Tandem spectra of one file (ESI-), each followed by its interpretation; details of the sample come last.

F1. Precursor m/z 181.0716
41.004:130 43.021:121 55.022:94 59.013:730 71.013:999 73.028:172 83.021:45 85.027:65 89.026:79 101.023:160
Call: Formula C6H14O6, ion [M-H]-. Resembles Mannitol (OCC(O)C(O)C(O)C(O)CO) but not peak for peak; possibly an isomer. Isomers are not excluded. Compound class: Organooxygen compounds. tR 4.8 min.
Peaks:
  101.023 C4H5O3- (C2H8O3 lost)
  73.028 C3H5O2- (C3H8O4 lost)
  71.013 C3H3O2- (C3H10O4 lost)
  59.013 C2H3O2- (C4H10O4 lost)
  41.004 C2HO- (C4H12O5 lost)

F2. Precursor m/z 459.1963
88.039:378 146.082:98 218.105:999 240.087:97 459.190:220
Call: Composition C18H32N2NaO10-; not identified further. Another ion of the same compound would help confirm this. tR 4.5 min.
Peaks:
  240.087 C11H14NO5-
  218.105 C9H16NO5-
  146.082 C6H12NO3-

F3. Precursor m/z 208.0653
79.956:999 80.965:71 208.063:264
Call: Composition C7H14NO4S-; not identified further. tR 3.7 min.
Peaks:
  208.063 C7H14NO4S- precursor
  80.965 HO3S- (C7H13NO lost)

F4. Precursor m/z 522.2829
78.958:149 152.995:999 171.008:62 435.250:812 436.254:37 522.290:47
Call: [M-H]- of LPS 18:1, C24H46NO9P; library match, given at the level the spectrum supports. Double-bond position and branching are not determined. Compound class: lysophosphatidylserine. tR 3.9 min.
Peaks:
  435.250 C21H40O7P- (C3H5NO2 lost)
  152.995 C3H6O5P-
  78.958 O3P-

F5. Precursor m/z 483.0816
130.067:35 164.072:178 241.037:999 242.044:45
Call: Unassigned. tR 4.1 min.

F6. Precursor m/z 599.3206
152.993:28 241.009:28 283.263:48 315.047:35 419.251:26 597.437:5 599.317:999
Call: Level 3: LPI 18:0 | C27H53O12P | [M-H]-. Branching and the place of the chain on the backbone are not determined. tR 4.0 min.
Peaks:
  599.317 C27H52O12P- precursor
  315.047 C9H16O10P-
  283.263 C18H35O2-

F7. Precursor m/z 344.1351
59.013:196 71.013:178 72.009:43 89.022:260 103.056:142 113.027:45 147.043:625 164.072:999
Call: Composition C15H22NO8-; not identified further. tR 4.1 min.
Candidates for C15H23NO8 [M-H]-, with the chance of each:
  NC(Cc1ccccc1)C(=O)OC(O)C(O)C(O)C(O)C(O)CO (0.34)
  O=C(O)C(Cc1ccccc1)NC(O)C(O)C(O)C(O)C(O)CO (0.08)
  not listed (0.58)
Peaks:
  164.072 C9H10NO2- (C6H12O6 lost)
  103.056 C8H7-
  72.009 C2H2NO2-
  71.013 C3H3O2-
  59.013 C2H3O2-

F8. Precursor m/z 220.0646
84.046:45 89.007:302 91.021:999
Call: Ion C8H14NO4S-, likely [M-H]- of C8H15NO4S; structure open. Likely class: Carboxylic acids and derivatives. tR 4.0 min.
Candidates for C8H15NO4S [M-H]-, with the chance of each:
  N-Acetyl-S- (3-hydroxypropyl)-cysteine, CC(=O)NC(CSCCCO)C(=O)O (0.45)
  N-Acetyl-S-(2-hydroxypropyl)-cysteine, CC(=O)NC(CSCC(C)O)C(=O)O (0.19)
  not listed (0.36)
Peaks:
  91.021 C3H7OS- (C5H7NO3 lost)
  89.007 C3H5OS- (C5H9NO3 lost)
  84.046 C4H6NO- (C4H8O3S lost)

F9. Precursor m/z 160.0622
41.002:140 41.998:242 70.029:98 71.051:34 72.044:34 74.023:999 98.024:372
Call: [M-H]- of C6H11NO4; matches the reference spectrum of OC(C)C(NC(C)=O)C(=O)O. tR 4.6 min.
Peaks:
  98.024 C4H4NO2- (C2H6O2 lost)
  74.023 C2H4NO2- glycinate
  72.044 C3H6NO- (C3H4O3 lost)
  71.051 C4H7O- (C2H3NO3 lost)
  70.029 C3H4NO- (C3H6O3 lost)
  41.998 CNO- cyanate
  41.002 C2HO- (C4H9NO3 lost)

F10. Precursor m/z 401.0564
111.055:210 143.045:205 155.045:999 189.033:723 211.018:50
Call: Composition C12H18N4NaO6S2-; not identified further. Another ion of the same compound would help confirm this. tR 3.9 min.
Peaks:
  189.033 C6H9N2O3S-
  155.045 C6H7N2O3-
  111.055 C5H7N2O-

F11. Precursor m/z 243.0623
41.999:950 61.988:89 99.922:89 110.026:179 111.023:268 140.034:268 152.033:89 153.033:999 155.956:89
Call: C9H12N2O6, seen as [M-H]-. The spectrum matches Pseudouridine, OCC1OC(c2cnc(O)nc2O)C(O)C1O (MSI level 2). (Nucleoside and nucleotide analogues). tR 3.9 min.
Peaks:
  140.034 C6H6NO3- (C3H5NO3 lost)
  110.026 C5H4NO2- (C4H7NO4 lost)
  41.999 CNO-

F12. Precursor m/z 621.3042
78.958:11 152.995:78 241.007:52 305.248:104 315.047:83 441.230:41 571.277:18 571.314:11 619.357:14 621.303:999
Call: Composition C29H50O12P-; not identified further. Likely class: Glycerophospholipids. tR 4.0 min.
Peaks:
  621.303 C29H50O12P- precursor
  315.047 C9H16O10P-
  305.248 C20H33O2-
  152.995 C3H6O5P-
  78.958 O3P-

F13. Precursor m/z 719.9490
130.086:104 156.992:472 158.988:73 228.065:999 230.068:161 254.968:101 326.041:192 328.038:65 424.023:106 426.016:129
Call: No confident match or formula. tR 4.3 min.

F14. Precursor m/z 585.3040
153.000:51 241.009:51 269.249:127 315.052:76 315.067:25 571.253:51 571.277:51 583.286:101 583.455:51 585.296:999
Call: Level 3: LPI 17:0 | C26H51O12P | [M-H]-. Branching and the place of the chain on the backbone are not determined. tR 4.1 min.
Peaks:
  269.249 C17H33O2-

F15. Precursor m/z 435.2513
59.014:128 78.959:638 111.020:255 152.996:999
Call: Composition C21H40O7P-; not identified further. Likely class: Glycerophospholipids. Possibly formed in the source. tR 3.9 min.
Peaks:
  152.996 C3H6O5P-
  78.959 O3P-
  59.014 C2H3O2-

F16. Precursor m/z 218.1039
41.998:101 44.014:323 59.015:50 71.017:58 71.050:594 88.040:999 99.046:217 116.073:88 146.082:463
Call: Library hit: pantothenic acid; C9H17NO5; [M-H]-; CC(C)(CO)C(O)C(=O)NCCC(=O)O. Regioisomers cannot be ruled out by MS2. (Organooxygen compounds). tR 4.5 min.
Peaks:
  146.082 C6H12NO3- (piece *NC(=O)C(O)C(C)(C)CO)
  116.073 C5H10NO2- (C4H6O3 lost)
  99.046 C5H7O2- (C4H9NO3 lost)
  88.040 C3H6NO2- (C6H10O3 lost)
  71.050 C4H7O- (piece *C(C)(C)CO)
  44.014 CH2NO- (C8H14O4 lost)
  41.998 CNO- cyanate

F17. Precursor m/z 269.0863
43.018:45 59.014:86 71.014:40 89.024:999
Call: Composition C9H17O9-; not identified further. tR 4.1 min.
Peaks:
  89.024 C3H5O3- (C6H12O6 lost)
  59.014 C2H3O2-
  43.018 C2H3O-

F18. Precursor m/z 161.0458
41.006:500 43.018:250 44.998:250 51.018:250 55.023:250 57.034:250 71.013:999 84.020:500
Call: Composition C6H9O5-; not identified further. tR 4.4 min.
Candidates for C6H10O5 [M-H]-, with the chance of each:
  3,6-anhydro-galactose, OC1OC2COC(C1O)C2O (0.09)
  1,6-anhydro-b-glucose, OC1C2COC(O2)C(O)C1O (0.09)
  Meglutol, CC(O)(CC(=O)O)CC(=O)O (0.03)
  not listed (0.79)
Peaks:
  71.013 C3H3O2- (C3H6O3 lost)
  57.034 C3H5O- (C3H4O4 lost)
  44.998 CHO2- (C5H8O3 lost)
  43.018 C2H3O- (C4H6O4 lost)

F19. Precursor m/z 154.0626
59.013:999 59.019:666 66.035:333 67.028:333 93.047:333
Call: Composition C6H8N3O2-; not identified further. tR 4.7 min.
Peaks:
  93.047 C5H5N2- (CH3NO2 lost)
  66.035 C4H4N- (C2H4N2O2 lost)
  59.013 C2H3O2- (C4H5N3 lost)

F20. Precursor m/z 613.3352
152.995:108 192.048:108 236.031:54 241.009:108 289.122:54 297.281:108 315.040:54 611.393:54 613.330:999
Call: LPI 19:0, C28H55O12P, [M-H]-; lysophosphatidylinositol by its class-specific fragments. tR 4.0 min.
Peaks:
  613.330 C28H54O12P- precursor
  297.281 C19H37O2-
  152.995 C3H6O5P-

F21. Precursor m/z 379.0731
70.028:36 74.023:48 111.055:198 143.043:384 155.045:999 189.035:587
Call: Composition C12H19N4O6S2-; not identified further. Likely class: Carboxylic acids and derivatives. tR 3.9 min.
Peaks:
  155.045 C6H7N2O3-
  111.055 C5H7N2O-

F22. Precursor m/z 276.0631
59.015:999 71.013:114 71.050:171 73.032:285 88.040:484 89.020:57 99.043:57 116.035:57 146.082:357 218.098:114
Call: Composition C9H16ClNNaO5-; not identified further. Another ion of the same compound would help confirm this. tR 4.5 min.
Peaks:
  146.082 C6H12NO3- (C3H4ClNaO2 lost)
  116.035 C4H6NO3- (C5H10ClNaO2 lost)
  99.043 C3H8NaO2- (C6H8ClNO3 lost)
  88.040 C3H6NO2- (C6H10ClNaO3 lost)
  71.050 C4H7O-
  71.013 C3H3O2-
  59.015 C2H3O2-

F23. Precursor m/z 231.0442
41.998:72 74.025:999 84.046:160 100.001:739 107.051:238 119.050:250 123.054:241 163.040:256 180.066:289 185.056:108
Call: Ion C8H11N2O4S-, likely [M-H]- of C8H12N2O4S; structure open. Likely class: Carboxylic acids and derivatives. tR 3.8 min.
Peaks:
  185.056 C7H9N2O4- (CH2S lost)
  119.050 C8H7O- (H4N2O3S lost)
  107.051 C7H7O- (CH4N2O3S lost)
  84.046 C4H6NO- (C4H5NO3S lost)
  74.025 C2H4NO2- (C6H7NO2S lost)
  41.998 CNO- (C7H11NO3S lost)

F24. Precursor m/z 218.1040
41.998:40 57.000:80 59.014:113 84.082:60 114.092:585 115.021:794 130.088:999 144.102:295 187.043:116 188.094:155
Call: Ion C9H16NO5-, likely [M-H]- of C9H17NO5; structure open. Likely class: Carboxylic acids and derivatives. tR 3.8 min.
Candidates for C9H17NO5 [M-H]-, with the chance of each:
  2-(2,3-dihydroxypropanoylamino)-3-methylpentanoic acid, CCC(C)C(NC(=O)C(O)CO)C(=O)O (0.21)
  2-(2,3-dihydroxypropanoylamino)-4-methylpentanoic acid, CC(C)CC(NC(=O)C(O)CO)C(=O)O (in silico) (0.05)
  not listed (0.74)
Peaks:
  188.094 C8H14NO4- (CH2O lost)
  144.102 C7H14NO2- (C2H2O3 lost)
  130.088 C6H12NO2- (C3H4O3 lost)
  114.092 C6H12NO- (C3H4O4 lost)
  84.082 C5H10N- (C4H6O5 lost)
  59.014 C2H3O2- (C7H13NO3 lost)

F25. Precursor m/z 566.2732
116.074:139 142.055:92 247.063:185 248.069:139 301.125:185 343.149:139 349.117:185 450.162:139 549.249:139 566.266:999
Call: Not annotated. tR 4.5 min.

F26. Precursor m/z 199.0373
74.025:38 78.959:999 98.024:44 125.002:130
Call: Composition C5H12O6P-; not identified further. tR 4.5 min.
Peaks:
  125.002 C2H6O4P- (C3H6O2 lost)
  78.959 O3P- (C5H12O3 lost)

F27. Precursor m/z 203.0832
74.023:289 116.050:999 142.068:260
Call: Putatively Tryptophan (C11H12N2O2, [M-H]-): NC(Cc1c[nH]c2ccccc12)C(=O)O. (Organoheterocyclic compounds / Indoles and derivatives). tR 4.1 min.
Peaks:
  116.050 C8H6N- (piece *c1c[nH]c2ccccc12)
  74.023 C2H4NO2- glycinate

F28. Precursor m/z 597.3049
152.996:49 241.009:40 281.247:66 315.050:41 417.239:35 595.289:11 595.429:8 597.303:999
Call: Level 3: LPI 18:1 | C27H51O12P | [M-H]-. tR 4.1 min.
Peaks:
  597.303 C27H50O12P- precursor
  417.239 C21H38O6P- (C6H12O6 lost)
  281.247 C18H33O2-
  152.996 C3H6O5P-

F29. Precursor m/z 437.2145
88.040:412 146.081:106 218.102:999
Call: Composition C18H33N2O10-; not identified further. Likely class: Organooxygen compounds. tR 4.5 min.
Peaks:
  218.102 C9H16NO5-
  88.040 C3H6NO2-

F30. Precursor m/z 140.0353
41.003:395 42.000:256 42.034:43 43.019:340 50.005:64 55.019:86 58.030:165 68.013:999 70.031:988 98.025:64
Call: Ion C6H6NO3-, likely [M-H]- of C6H7NO3; structure open. tR 4.2 min.
Peaks:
  98.025 C4H4NO2- (C2H2O lost)
  68.013 C3H2NO- (C3H4O2 lost)
  58.030 C2H4NO- (C4H2O2 lost)
  55.019 C3H3O- (C3H3NO2 lost)
  43.019 C2H3O- (C4H3NO2 lost)
  42.034 C2H4N- (C4H2O3 lost)
  41.003 C2HO- (C4H5NO2 lost)

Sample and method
Species: Homo sapiens
Acquired on: ABI Sciex 6600 TripleTOF
This injection: genotype: wild type; strain: PLC/PRF/5 (PLC) hepatocellular carcinoma cell line; material: Cultured cells; chromatography: HILIC; ACQUITY UPLC BEH Amide (100 x 2.1mm,1.7um)
Dataset: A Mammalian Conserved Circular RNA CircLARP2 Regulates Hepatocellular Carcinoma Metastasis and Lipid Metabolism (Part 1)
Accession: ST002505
